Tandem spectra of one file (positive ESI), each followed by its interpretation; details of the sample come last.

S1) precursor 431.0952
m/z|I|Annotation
255.0628|100|C15H11O4+
184.0727|25|
256.0734|20|
175.1122|6|
257.0739|6|
201.0619|4|
260.0663|4|
177.1386|3|
254.1168|3|
153.0936|3|
136.0719|3|
375.1297|3|
204.1106|3|
145.0472|3|
186.0899|3|
135.0882|3|
187.1431|3|
428.2033|3|
253.1777|3|
104.1128|3|
195.0402|3|
103.0296|3|
289.0784|3|
133.0752|3|
199.1151|3|
115.0856|2|
187.1097|2|
251.1148|2|
ID: The ion is C21H19O10+. Retention time: 178 s.

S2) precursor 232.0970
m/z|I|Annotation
204.1028|100|C12H14NO2+ (loss of CO)
158.0623|77|
186.0923|73|C12H12NO+ (loss of CH2O2)
130.0669|37|
205.1041|18|
103.0559|15|C8H7+
159.0681|12|
187.0966|11|
131.0501|7|C9H7O+
131.0726|6|
116.0546|5|
232.0984|5|C13H14NO3+ (precursor)
144.0449|4|
140.0474|4|
160.0703|3|
156.0458|3|
145.0614|2|
190.0517|2|
ID: Likely formula C13H13NO3 ([M+H]+, ion C13H14NO3+). Retention time: 196 s.

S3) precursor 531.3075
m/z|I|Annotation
462.2639|100|
337.2494|61|
463.2672|32|
126.0231|27|C2H8NO3S+
227.1449|24|
208.0652|22|C7H14NO4S+
319.2401|21|
335.2364|19|
209.1316|15|
338.2531|14|
199.1495|12|
213.1650|12|
460.2512|11|C26H38NO4S+ (loss of H9NO3)
480.2750|11|
227.1798|9|C17H23+
201.1640|9|C15H21+
317.2286|8|
185.1353|8|C11H21S+
159.1202|8|C9H19S+
339.2683|7|
353.2515|7|
464.2732|7|
229.1583|7|C16H21O+
478.2660|7|C26H40NO5S+ (loss of 2 H2O + NH3)
295.2331|6|
147.1160|6|C11H15+
161.1353|6|C9H21S+
121.1019|5|C9H13+
ID: The ion is C26H47N2O7S+. This ion alone may not settle the call. Retention time: 233 s.

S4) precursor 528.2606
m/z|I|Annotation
321.2207|100|C23H29O+
349.2147|82|C24H29O2+
339.2308|65|C23H31O2+
367.2216|50|
297.2171|43|
126.0254|39|
293.2249|34|C22H29+
303.2067|33|
241.1209|33|C16H17O2+
213.1310|31|C12H21OS+
331.2063|26|
385.2385|25|
315.2286|25|
229.1237|24|
322.2247|23|
239.1472|22|
279.2061|22|
492.2408|22|C26H38NO6S+ (loss of 2 H2O)
350.2231|21|
147.1173|20|C11H15+
159.0826|20|C8H15OS+
175.1114|19|C12H15O+
208.0653|19|C7H14NO4S+
351.2263|18|
211.1110|18|C15H15O+
131.0863|18|C10H11+
195.1163|18|C15H15+
259.1330|17|C16H19O3+
ID: Likely formula C26H41NO8S ([M+H]+, ion C26H42NO8S+). Class: Steroids and steroid derivatives. Retention time: 224 s.
Structure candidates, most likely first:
  CC(CCC(=O)NCCS(=O)(=O)O)C1CCC2C3C(O)CC4CC(O)CCC4(C)C3C(=O)C(=O)C12C as [M+H]+ (in silico): 13%
  CC(CCC(=O)OCCS(=O)(=O)O)C1CCC2C3C(=O)CC4CC(=O)CCC4(C)C3CC(=O)C12C as [M+NH4]+: 4%
  something else: 83%

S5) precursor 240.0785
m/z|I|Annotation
142.0800|100|
177.0474|80|C9H9N2S+ (loss of CH5NO2)
205.0427|79|C10H9N2OS+ (loss of H2O + NH3)
141.0724|63|C8H13S+ (loss of C2HN3O2)
163.0328|55|C8H7N2S+ (loss of C2H7NO2)
179.0310|53|
170.0749|32|C7H12N3S+ (loss of C3H2O2)
207.0372|22|
169.0695|20|C9H13OS+ (loss of CHN3O)
125.0162|19|C5H5N2S+
137.0182|18|C6H5N2S+
181.0209|18|
178.0506|17|
159.0858|14|
223.0547|14|C10H11N2O2S+ (loss of NH3)
152.0600|11|
164.0281|11|C7H6N3S+ (loss of C3H8O2)
195.0916|11|
140.9924|11|
178.0351|10|
187.0351|10|
138.9976|10|C5H3N2OS+
129.0722|10|C7H13S+
149.0135|10|
168.0741|9|
225.0574|9|
191.0529|9|
165.0277|9|
ID: Level 4: C10H13N3O2S | [M+H]+. Retention time: 214 s.

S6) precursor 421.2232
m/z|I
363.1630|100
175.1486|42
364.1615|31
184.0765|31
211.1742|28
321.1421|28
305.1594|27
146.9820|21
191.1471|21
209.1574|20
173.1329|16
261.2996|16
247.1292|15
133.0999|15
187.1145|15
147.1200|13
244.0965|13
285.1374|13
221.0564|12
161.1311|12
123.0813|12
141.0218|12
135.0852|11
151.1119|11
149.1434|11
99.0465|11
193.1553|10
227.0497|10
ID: No confident match or formula. Retention time: 172 s.

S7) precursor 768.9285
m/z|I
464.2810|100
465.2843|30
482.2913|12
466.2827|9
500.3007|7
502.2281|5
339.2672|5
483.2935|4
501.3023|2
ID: Not annotated. Retention time: 241 s.

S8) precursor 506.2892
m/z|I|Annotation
148.0057|100|C4H6NO3S+
488.2775|49|C26H43NNaO4S+ (loss of H2O)
489.2837|16|
490.2839|5|
126.0244|5|
504.2520|5|
468.2902|4|
341.2816|3|
128.0211|2|
380.2852|2|
150.0025|2|
149.0022|2|
323.2743|2|
ID: The ion is C26H45NNaO5S+. Class: Steroids and steroid derivatives. Retention time: 284 s.

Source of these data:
Source given for the study: animalia
Instrument: maXis
Preparation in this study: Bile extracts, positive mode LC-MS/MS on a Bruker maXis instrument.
Method: positive mode LC-MS/MS, maXis
Material: bile
Study: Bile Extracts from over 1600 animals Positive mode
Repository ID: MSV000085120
